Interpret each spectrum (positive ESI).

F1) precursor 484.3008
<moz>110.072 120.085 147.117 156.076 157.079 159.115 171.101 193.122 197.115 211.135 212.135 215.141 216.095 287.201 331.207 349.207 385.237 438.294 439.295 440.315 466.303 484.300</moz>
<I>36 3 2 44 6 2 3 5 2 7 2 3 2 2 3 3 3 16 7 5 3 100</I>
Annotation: Not annotated. RT 3.9 min.

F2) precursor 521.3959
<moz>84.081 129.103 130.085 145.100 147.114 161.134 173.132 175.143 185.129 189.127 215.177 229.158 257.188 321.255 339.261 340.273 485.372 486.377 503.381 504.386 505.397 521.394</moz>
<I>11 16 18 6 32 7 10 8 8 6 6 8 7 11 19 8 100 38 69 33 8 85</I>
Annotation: Lys-DCA, CC(CCC(=O)NC(CCCCN)C(=O)O)C1CCC2C3CCC4CC(O)CCC4(C)C3CC(O)C12C or a close isomer (C30H52N2O5, [M+H]+). Class: Steroids and steroid derivatives. Confidence 0.93. RT 4.8 min.
Peaks:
- 84.081 = C5H10N+
- 173.132 = C13H17+
- 175.143 = C8H19N2O2+
- 189.127 = C13H17O+
- 229.158 = C16H21O+
- 485.372 = C30H49N2O3+ loss of 2 H2O
- 503.381 = C30H51N2O4+ loss of H2O
- 521.394 = precursor
Ranked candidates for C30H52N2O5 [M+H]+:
- 0.15 Lys-DCA, CC(CCC(=O)NC(CCCCN)C(=O)O)C1CCC2C3CCC4CC(O)CCC4(C)C3CC(O)C12C
- 0.03 CC(CCC(=O)NCCCCC(N)C(=O)O)C1CCC2C3CCC4CC(O)CCC4(C)C3CC(O)C12C
- 0.82 other

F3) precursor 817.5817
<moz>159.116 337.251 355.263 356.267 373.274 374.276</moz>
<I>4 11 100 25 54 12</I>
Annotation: The ion is C48H81O10+. Class: Steroids and steroid derivatives. Confidence 1.00. RT 4.8 min.
Peaks:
- 159.116 = C12H15+
- 337.251 = C24H33O+
- 355.263 = C24H35O2+
- 373.274 = C24H37O3+
Ranked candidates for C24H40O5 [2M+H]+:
- 0.30 cholic acid, CC(CCC(=O)O)C1CCC2C3C(O)CC4CC(O)CCC4(C)C3CC(O)C12C
- 0.70 other

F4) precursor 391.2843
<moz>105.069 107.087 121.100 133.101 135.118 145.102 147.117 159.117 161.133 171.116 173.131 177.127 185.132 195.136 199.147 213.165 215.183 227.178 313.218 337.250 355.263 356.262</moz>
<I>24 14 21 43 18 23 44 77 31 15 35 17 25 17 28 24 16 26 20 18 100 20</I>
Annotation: Ion C24H39O4+, likely [M+H]+ of C24H38O4; structure open. Class: Steroids and steroid derivatives. Confidence 0.81. RT 4.8 min.
Peaks:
- 105.069 = C8H9+
- 121.100 = C9H13+
- 133.101 = C10H13+
- 145.102 = C11H13+
- 147.117 = C11H15+
- 159.117 = C12H15+
- 161.133 = C12H17+
- 171.116 = C13H15+
- 173.131 = C13H17+
- 177.127 = C12H17O+
- 185.132 = C14H17+
- 337.250 = C24H33O+ loss of 3 H2O
- 355.263 = C24H35O2+ loss of 2 H2O
Ranked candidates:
- 0.16 CC(CCC(=O)O)C1CCC2C3CC(=O)C4CC(O)CCC4(C)C3CCC12C as [M+H]+
- 0.06 3beta,7beta-Dihydroxychol-5-en-24-oic Acid, CC(CCC(=O)O)C1CCC2C3C(O)C=C4CC(O)CCC4(C)C3CCC12C as [M+H]+
- 0.04 Muricholic acid, CC(CCC(=O)O)C1CCC2C3C(O)C(O)C4CC(O)CCC4(C)C3CCC12C as [M+H-H2O]+
- 0.04 12alpha-hydroxy-3-oxo-5beta-cholan-24-oate, CC(CCC(=O)O)C1CCC2C3CCC4CC(=O)CCC4(C)C3CC(O)C12C as [M+H]+
- 0.70 other

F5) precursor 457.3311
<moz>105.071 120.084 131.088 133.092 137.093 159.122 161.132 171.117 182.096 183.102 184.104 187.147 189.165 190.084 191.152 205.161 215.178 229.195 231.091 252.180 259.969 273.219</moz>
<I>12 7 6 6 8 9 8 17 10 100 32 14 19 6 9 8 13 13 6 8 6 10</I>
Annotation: The ion is C29H45O4+. Confidence 0.94. RT 5.1 min.
Peaks:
- 161.132 = C12H17+
- 171.117 = C13H15+
- 183.102 = C10H15O3+
- 229.195 = C17H25+

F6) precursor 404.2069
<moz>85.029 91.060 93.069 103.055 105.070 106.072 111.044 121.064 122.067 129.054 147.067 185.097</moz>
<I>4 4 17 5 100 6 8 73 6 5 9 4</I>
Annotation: Ion C22H30NO6+, likely [M+NH4]+ of C22H26O6; structure open. Confidence 0.93. RT 5.3 min.
Peaks:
- 93.069 = C7H9+
- 103.055 = C8H7+
- 105.070 = C8H9+
- 111.044 = C6H7O2+
- 121.064 = C8H9O+
- 129.054 = C6H9O3+
Ranked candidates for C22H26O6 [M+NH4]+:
- 0.47 Cc1ccc(C2OC3COC(c4ccc(C)cc4)OC3C(C(O)CO)O2)cc1
- 0.09 Cc1ccc(C2OCC(C(O)C(O)C3COC(c4ccc(C)cc4)O3)O2)cc1
- 0.04 Cc1ccccc1C1OC2COC(c3ccccc3C)OC2C(C(O)CO)O1
- 0.03 Cc1ccc(C2OCC(C3OC(c4ccc(C)cc4)OC3C(O)CO)O2)cc1
- 0.37 other

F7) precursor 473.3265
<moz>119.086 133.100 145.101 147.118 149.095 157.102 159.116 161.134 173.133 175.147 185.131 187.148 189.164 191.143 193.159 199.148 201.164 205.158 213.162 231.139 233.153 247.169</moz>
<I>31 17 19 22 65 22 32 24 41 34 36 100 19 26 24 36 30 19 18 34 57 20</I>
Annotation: Ion C29H45O5+, likely [M+H]+ of C29H44O5; structure open. Confidence 0.85. RT 5.3 min.
Peaks:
- 119.086 = C9H11+
- 133.100 = C10H13+
- 145.101 = C11H13+
- 147.118 = C11H15+
- 149.095 = C10H13O+
- 157.102 = C12H13+
- 159.116 = C12H15+
- 173.133 = C13H17+
- 175.147 = C13H19+
- 185.131 = C14H17+
- 187.148 = C14H19+
- 189.164 = C14H21+
- 191.143 = C13H19O+
- 199.148 = C15H19+
- 201.164 = C15H21+
- 205.158 = C14H21O+
- 233.153 = C15H21O2+
- 247.169 = C16H23O2+

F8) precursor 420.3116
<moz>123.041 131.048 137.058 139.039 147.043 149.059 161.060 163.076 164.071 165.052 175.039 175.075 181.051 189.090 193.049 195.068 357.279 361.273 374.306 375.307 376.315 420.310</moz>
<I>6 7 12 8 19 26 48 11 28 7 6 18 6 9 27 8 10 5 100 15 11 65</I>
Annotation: Ion C25H42NO4+, likely [M+H]+ of C25H41NO4; structure open. Confidence 0.94. RT 6.4 min.
Peaks:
- 131.048 = C9H7O+
- 139.039 = C7H7O3+
- 147.043 = C9H7O2+
- 149.059 = C9H9O2+
- 161.060 = C10H9O2+
- 163.076 = C10H11O2+
- 164.071 = C9H10NO2+
- 175.039 = C10H7O3+
- 175.075 = C11H11O2+
- 189.090 = C12H13O2+
- 193.049 = C10H9O4+
- 357.279 = C24H37O2+ loss of CH5NO2
- 361.273 = C23H37O3+ loss of C2H5NO
- 374.306 = C24H40NO2+ loss of CH2O2
- 420.310 = precursor
Ranked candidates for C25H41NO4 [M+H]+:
- 0.16 CCCCCCCCCCCCCCCC1NC(C(=O)O)Cc2cc(O)c(O)cc21 (in silico)
- 0.84 other

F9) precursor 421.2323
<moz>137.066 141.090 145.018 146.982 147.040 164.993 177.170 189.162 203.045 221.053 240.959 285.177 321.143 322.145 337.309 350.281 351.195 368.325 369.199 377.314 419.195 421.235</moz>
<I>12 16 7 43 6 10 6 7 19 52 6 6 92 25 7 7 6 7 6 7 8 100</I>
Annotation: No confident match or formula. RT 6.7 min.

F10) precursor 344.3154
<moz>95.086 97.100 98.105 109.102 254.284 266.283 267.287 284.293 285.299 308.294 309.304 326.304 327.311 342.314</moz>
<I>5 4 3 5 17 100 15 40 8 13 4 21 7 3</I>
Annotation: Lipid Cer 20:0;O2 (C20H41NO3, [M+H]+); chains and positions are not fixed. Confidence 0.93. RT 7.2 min.
Peaks:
- 95.086 = C7H11+
- 109.102 = C8H13+
- 254.284 = C17H36N+ loss of C3H6O3
- 266.283 = C18H36N+ loss of C2H6O3
- 284.293 = C18H38NO+ loss of C2H4O2
- 308.294 = C20H38NO+ loss of 2 H2O
- 326.304 = C20H40NO2+ loss of H2O

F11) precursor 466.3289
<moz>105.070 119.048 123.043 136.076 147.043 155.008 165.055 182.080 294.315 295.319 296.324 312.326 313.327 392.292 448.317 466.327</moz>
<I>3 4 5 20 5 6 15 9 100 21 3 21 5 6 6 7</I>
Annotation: Ion C23H49NO6P+, likely [M+H]+ of C23H48NO6P; structure open. Class: Glycerophospholipids. Confidence 0.94. RT 7.2 min.
Peaks:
- 123.043 = C7H7O2+
- 136.076 = C8H10NO+
- 165.055 = C9H9O3+
- 182.080 = C9H12NO3+
- 294.315 = C20H40N+
- 312.326 = C20H42NO+
- 392.292 = C20H43NO4P+ loss of C3H6O2
- 448.317 = C23H47NO5P+ loss of H2O
- 466.327 = precursor
Ranked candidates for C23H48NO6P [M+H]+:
- 0.09 CCCCCCCCC=CCCCCCCCCNCCOP(=O)(O)OCC(O)CO (in silico)
- 0.91 other

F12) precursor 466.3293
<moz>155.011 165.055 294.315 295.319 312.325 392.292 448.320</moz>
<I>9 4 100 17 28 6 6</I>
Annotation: Ion C23H49NO6P+, likely [M+H]+ of C23H48NO6P; structure open. Class: Glycerophospholipids. Confidence 0.96. RT 7.3 min.
Peaks:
- 294.315 = C20H40N+
- 312.325 = C20H42NO+
- 392.292 = C20H43NO4P+ loss of C3H6O2
- 448.320 = C23H47NO5P+ loss of H2O
Ranked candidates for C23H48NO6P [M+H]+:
- 0.09 CCCCCCCCC=CCCCCCCCCNCCOP(=O)(O)OCC(O)CO (in silico)
- 0.91 other

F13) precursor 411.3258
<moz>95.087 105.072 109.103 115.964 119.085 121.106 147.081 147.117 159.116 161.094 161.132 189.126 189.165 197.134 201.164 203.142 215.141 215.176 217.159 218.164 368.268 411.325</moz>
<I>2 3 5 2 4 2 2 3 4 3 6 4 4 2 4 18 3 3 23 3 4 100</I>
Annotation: The ion is C28H43O2+. Confidence 0.94. RT 7.5 min.
Peaks:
- 119.085 = C9H11+
- 147.081 = C10H11O+
- 147.117 = C11H15+
- 159.116 = C12H15+
- 161.132 = C12H17+
- 201.164 = C15H21+
- 203.142 = C14H19O+
- 217.159 = C15H21O+
- 368.268 = C25H36O2+•
- 411.325 = precursor

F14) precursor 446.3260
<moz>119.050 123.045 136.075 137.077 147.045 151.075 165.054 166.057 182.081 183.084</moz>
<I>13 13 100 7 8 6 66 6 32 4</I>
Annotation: The ion is C27H44NO4+. Class: Carboxylic acids and derivatives. Confidence 1.00. RT 7.6 min.
Peaks:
- 123.045 = C7H7O2+
- 136.075 = C8H10NO+
- 147.045 = C9H7O2+
- 151.075 = C9H11O2+
- 165.054 = C9H9O3+
- 182.081 = C9H12NO3+

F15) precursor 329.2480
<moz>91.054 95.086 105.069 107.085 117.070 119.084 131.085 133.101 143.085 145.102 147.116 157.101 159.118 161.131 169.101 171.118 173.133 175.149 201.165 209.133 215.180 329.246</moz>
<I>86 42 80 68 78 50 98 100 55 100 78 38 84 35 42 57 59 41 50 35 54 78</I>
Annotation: The ion is C22H33O2+. Confidence 1.00. RT 7.8 min.
Peaks:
- 91.054 = C7H7+
- 95.086 = C7H11+
- 105.069 = C8H9+
- 107.085 = C8H11+
- 117.070 = C9H9+
- 131.085 = C10H11+
- 133.101 = C10H13+
- 143.085 = C11H11+
- 145.102 = C11H13+
- 147.116 = C11H15+
- 157.101 = C12H13+
- 169.101 = C13H13+
- 173.133 = C13H17+
- 329.246 = precursor

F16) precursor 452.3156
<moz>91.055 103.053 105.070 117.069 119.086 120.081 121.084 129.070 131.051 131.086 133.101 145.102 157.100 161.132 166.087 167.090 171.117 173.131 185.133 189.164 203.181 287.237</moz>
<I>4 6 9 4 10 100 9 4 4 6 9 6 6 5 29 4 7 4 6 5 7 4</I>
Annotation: FA 20:4 amide of phenylalanine, C29H41NO3, [M+H]+ (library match). The chain is known only by its carbons and double bonds. (N-acyl amide). RT 7.9 min.
Peaks:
- 91.055 = C7H7+
- 103.053 = C8H7+
- 105.070 = C8H9+
- 117.069 = C9H9+
- 119.086 = C9H11+
- 120.081 = C8H10N+
- 129.070 = C10H9+
- 131.086 = C10H11+
- 133.101 = C10H13+
- 145.102 = C11H13+
- 157.100 = C12H13+
- 161.132 = C12H17+
- 166.087 = C9H12NO2+
- 171.117 = C13H15+
- 185.133 = C14H17+
- 189.164 = C14H21+
- 287.237 = C20H31O+

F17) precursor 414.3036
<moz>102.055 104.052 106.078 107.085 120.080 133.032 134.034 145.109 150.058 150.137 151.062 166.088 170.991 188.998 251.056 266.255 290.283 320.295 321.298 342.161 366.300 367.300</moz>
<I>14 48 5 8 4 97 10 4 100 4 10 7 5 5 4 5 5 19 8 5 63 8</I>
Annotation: [M+H]+ of C23H43NO3S. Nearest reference: FA 18:1 amide of methionine; the fit is partial. (N-acyl amide). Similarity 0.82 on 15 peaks. RT 8.0 min.
Peaks:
- 102.055 = C4H8NO2+
- 104.052 = C4H10NS+
- 107.085 = C8H11+
- 120.080 = C8H10N+
- 133.032 = C5H9O2S+
- 150.058 = C5H12NO2S+
- 290.283 = C20H36N+
- 320.295 = C21H38NO+ loss of C2H6O2S
- 366.300 = C22H40NO3+ loss of CH4S

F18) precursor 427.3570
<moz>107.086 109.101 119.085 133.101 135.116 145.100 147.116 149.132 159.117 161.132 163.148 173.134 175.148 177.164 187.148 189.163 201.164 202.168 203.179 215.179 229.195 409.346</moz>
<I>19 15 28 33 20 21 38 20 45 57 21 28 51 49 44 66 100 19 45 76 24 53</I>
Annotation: The ion is C29H47O2+. Confidence 1.00. RT 8.1 min.
Peaks:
- 107.086 = C8H11+
- 109.101 = C8H13+
- 119.085 = C9H11+
- 133.101 = C10H13+
- 135.116 = C10H15+
- 145.100 = C11H13+
- 147.116 = C11H15+
- 149.132 = C11H17+
- 159.117 = C12H15+
- 161.132 = C12H17+
- 163.148 = C12H19+
- 175.148 = C13H19+
- 177.164 = C13H21+
- 187.148 = C14H19+
- 189.163 = C14H21+
- 201.164 = C15H21+
- 203.179 = C15H23+
- 215.179 = C16H23+
- 229.195 = C17H25+
- 409.346 = C29H45O+ loss of H2O

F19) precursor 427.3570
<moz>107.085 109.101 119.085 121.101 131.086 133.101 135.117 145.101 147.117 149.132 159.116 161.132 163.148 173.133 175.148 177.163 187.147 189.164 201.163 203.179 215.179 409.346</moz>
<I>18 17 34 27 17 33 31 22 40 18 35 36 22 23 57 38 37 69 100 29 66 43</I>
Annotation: The ion is C29H47O2+. Confidence 1.00. RT 8.2 min.
Peaks:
- 107.085 = C8H11+
- 109.101 = C8H13+
- 119.085 = C9H11+
- 121.101 = C9H13+
- 131.086 = C10H11+
- 133.101 = C10H13+
- 135.117 = C10H15+
- 145.101 = C11H13+
- 147.117 = C11H15+
- 149.132 = C11H17+
- 159.116 = C12H15+
- 161.132 = C12H17+
- 163.148 = C12H19+
- 175.148 = C13H19+
- 177.163 = C13H21+
- 187.147 = C14H19+
- 189.164 = C14H21+
- 201.163 = C15H21+
- 203.179 = C15H23+
- 215.179 = C16H23+
- 409.346 = C29H45O+ loss of H2O

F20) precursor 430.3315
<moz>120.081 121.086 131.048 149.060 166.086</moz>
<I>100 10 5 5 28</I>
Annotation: Ion C27H44NO3+, likely [M+H]+ of C27H43NO3; structure open. Class: Carboxylic acids and derivatives. Confidence 0.99. RT 8.3 min.
Peaks:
- 120.081 = C8H10N+
- 149.060 = C9H9O2+
- 166.086 = C9H12NO2+

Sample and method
Source: Mus musculus
MS platform: impact
Study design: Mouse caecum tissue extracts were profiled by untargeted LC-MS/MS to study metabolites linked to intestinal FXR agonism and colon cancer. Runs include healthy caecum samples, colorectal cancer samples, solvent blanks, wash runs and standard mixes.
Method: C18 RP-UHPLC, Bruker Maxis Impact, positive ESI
Health: healthy
Material: caecum tissue
Extract: methanol-water (1:1)
Project: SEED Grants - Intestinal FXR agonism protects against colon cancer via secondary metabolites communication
Keywords: SEED Grants, Mouse, GNPS, Metabolomics
